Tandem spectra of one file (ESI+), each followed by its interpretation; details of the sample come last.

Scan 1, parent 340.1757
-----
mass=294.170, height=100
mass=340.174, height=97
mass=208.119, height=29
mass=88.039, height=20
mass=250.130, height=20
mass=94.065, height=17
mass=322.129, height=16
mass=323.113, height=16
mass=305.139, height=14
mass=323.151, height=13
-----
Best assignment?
No annotation. RT 4.0 min.

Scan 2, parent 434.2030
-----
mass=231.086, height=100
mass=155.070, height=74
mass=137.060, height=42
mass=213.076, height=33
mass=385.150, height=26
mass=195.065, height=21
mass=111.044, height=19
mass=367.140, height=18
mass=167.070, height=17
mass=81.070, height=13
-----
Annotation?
Likely formula C19H28O10 ([M+NH4]+, ion C19H32NO10+). (p = 0.90). RT 4.1 min.
Fragment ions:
  385.150 = C18H25O9+ (CH7NO lost)
  367.140 = C18H23O8+ (CH9NO2 lost)
  231.086 = C10H15O6+
  213.076 = C10H13O5+
  195.065 = C10H11O4+
  167.070 = C9H11O3+
  155.070 = C8H11O3+
  137.060 = C8H9O2+
  111.044 = C6H7O2+
  81.070 = C6H9+

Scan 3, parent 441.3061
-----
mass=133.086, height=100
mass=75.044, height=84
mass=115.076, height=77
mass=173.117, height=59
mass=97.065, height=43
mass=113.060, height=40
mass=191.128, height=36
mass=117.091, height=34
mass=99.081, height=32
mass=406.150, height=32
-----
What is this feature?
Likely formula C21H44O9 ([M+H]+, ion C21H45O9+). (p = 0.94). RT 5.7 min.
Fragment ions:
  191.128 = C9H19O4+
  173.117 = C9H17O3+
  133.086 = C6H13O3+
  117.091 = C6H13O2+
  115.076 = C6H11O2+
  113.060 = C6H9O2+
  99.081 = C6H11O+
  97.065 = C6H9O+
  75.044 = C3H7O2+

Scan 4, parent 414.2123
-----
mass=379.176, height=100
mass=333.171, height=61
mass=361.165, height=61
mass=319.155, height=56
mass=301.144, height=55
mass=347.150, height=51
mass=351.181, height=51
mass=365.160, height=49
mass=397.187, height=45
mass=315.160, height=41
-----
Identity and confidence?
Unknown. RT 6.9 min.

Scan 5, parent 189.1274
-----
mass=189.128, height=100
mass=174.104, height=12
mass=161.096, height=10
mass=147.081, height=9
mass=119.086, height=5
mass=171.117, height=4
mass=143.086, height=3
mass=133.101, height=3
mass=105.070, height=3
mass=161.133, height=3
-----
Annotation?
The ion is C13H17O+. (p = 1.00). RT 7.9 min.
Fragment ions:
  189.128 = C13H17O+ (precursor)
  174.104 = C12H14O+•
  171.117 = C13H15+ (H2O lost)
  161.133 = C12H17+ (CO lost)
  161.096 = C11H13O+ (C2H4 lost)
  147.081 = C10H11O+ (C3H6 lost)
  143.086 = C11H11+ (C2H6O lost)
  133.101 = C10H13+ (C3H4O lost)
  119.086 = C9H11+ (C4H6O lost)
  105.070 = C8H9+ (C5H8O lost)

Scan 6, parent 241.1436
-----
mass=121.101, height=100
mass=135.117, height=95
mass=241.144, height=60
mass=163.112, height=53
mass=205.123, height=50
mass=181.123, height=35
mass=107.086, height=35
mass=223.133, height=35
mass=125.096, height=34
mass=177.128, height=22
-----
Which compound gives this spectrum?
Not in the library, but it fragments like 3-Butylidene-6,7-dihydroxy-4,5,6,7-tetrahydro-2-benzofuran-1(3H)-one (CCC=Cc1oc(O)c2c1CCC(O)C2O) offset by +16.0313 = +CH4. Formula C13H20O4, [M+H]+. Treat the relationship as a lead only. RT 8.3 min.
Fragment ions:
  241.144 = C13H21O4+ (precursor)
  223.133 = C13H19O3+ (H2O lost)
  205.123 = C13H17O2+ (2 H2O lost)
  181.123 = C11H17O2+ (C2H4O2 lost)
  177.128 = C12H17O+ (CH2O2 + H2O lost)
  163.112 = C11H15O+ (C2H6O3 lost)
  135.117 = C10H15+ (C3H6O4 lost)
  125.096 = C8H13O+ (C5H8O3 lost)
  121.101 = C9H13+ (C4H8O4 lost)
  107.086 = C8H11+ (C5H10O4 lost)

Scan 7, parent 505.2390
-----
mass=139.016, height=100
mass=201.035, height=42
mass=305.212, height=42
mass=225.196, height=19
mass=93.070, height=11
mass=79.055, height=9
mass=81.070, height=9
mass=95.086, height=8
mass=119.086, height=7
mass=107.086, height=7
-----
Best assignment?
Level 4: C23H35ClF2N4O4 | [M+H]+. RT 8.4 min.
Fragment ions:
  225.196 = C13H25N2O+
  119.086 = C9H11+
  107.086 = C8H11+
  95.086 = C7H11+
  93.070 = C7H9+
  81.070 = C6H9+

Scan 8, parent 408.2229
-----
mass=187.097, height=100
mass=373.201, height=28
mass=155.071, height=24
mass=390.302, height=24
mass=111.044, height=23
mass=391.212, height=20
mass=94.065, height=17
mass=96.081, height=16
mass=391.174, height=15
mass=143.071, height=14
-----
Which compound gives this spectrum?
Likely formula C18H30O9 ([M+NH4]+, ion C18H34NO9+). Class: Carboxylic acids and derivatives. (p = 0.95). RT 8.4 min.
Fragment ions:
  187.097 = C9H15O4+
  155.071 = C8H11O3+
  143.071 = C7H11O3+
  111.044 = C6H7O2+

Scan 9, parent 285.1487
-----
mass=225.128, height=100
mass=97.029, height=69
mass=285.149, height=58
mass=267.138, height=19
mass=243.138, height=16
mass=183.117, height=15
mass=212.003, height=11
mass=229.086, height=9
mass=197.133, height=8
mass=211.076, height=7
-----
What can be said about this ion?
The ion is C18H21O3+. (p = 0.99). RT 8.5 min.
Fragment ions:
  285.149 = C18H21O3+ (precursor)
  267.138 = C18H19O2+ (H2O lost)
  243.138 = C16H19O2+ (C2H2O lost)
  229.086 = C14H13O3+ (C4H8 lost)
  225.128 = C16H17O+ (C2H4O2 lost)
  211.076 = C14H11O2+ (C4H10O lost)
  197.133 = C15H17+ (C3H4O3 lost)
  183.117 = C14H15+ (C4H6O3 lost)
  97.029 = C5H5O2+ (C13H16O lost)

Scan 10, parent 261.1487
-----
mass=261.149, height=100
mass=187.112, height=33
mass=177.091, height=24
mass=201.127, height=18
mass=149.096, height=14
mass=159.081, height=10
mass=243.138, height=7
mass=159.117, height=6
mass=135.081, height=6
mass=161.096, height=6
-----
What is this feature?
Level 3: related to the [M+H]+ ion of Eremofortin A, CC(=O)OC1C2OC2C2=CC(=O)C3(CC2(C)C1C)OC3(C)C, with -CH2O2 (-46.0055 Da). Ion C16H21O3+, neutral C16H20O3. Treat the relationship as a lead only. RT 8.7 min.
Fragment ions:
  261.149 = C16H21O3+ (precursor)
  201.127 = C14H17O+ (C2H4O2 lost)
  187.112 = C13H15O+ (C3H6O2 lost)
  177.091 = C11H13O2+ (C5H8O lost)
  161.096 = C11H13O+ (C5H8O2 lost)
  159.117 = C12H15+ (C4H6O3 lost)
  159.081 = C11H11O+ (C5H10O2 lost)
  149.096 = C10H13O+ (C6H8O2 lost)
  135.081 = C9H11O+ (C7H10O2 lost)

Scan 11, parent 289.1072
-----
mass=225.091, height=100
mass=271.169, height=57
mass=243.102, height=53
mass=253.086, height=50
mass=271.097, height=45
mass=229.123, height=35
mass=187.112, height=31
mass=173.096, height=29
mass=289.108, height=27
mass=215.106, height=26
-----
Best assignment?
The ion is C16H17O5+. (p = 1.00). RT 8.8 min.
Fragment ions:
  289.108 = C16H17O5+ (precursor)
  271.097 = C16H15O4+ (H2O lost)
  253.086 = C16H13O3+ (2 H2O lost)
  243.102 = C15H15O3+ (CH2O2 lost)
  225.091 = C15H13O2+ (CH2O2 + H2O lost)
  215.106 = C14H15O2+ (C2H2O3 lost)
  187.112 = C13H15O+ (C3H2O4 lost)
  173.096 = C12H13O+ (C4H4O4 lost)

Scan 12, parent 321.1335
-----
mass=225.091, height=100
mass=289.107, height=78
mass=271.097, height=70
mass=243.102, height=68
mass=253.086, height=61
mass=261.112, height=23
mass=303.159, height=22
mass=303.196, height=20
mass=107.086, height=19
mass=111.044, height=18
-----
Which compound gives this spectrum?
Likely formula C17H20O6 ([M+H]+, ion C17H21O6+). (p = 0.96). RT 8.8 min.
Fragment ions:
  289.107 = C16H17O5+ (CH4O lost)
  271.097 = C16H15O4+ (CH6O2 lost)
  261.112 = C15H17O4+ (C2H4O2 lost)
  253.086 = C16H13O3+ (CH8O3 lost)
  243.102 = C15H15O3+ (C2H6O3 lost)
  225.091 = C15H13O2+ (C2H8O4 lost)
  111.044 = C6H7O2+
  107.086 = C8H11+

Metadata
Source given for the study: Ocean Environmental Samples
MS platform: Q Exactive
Sample: method: Q Exactive
Project: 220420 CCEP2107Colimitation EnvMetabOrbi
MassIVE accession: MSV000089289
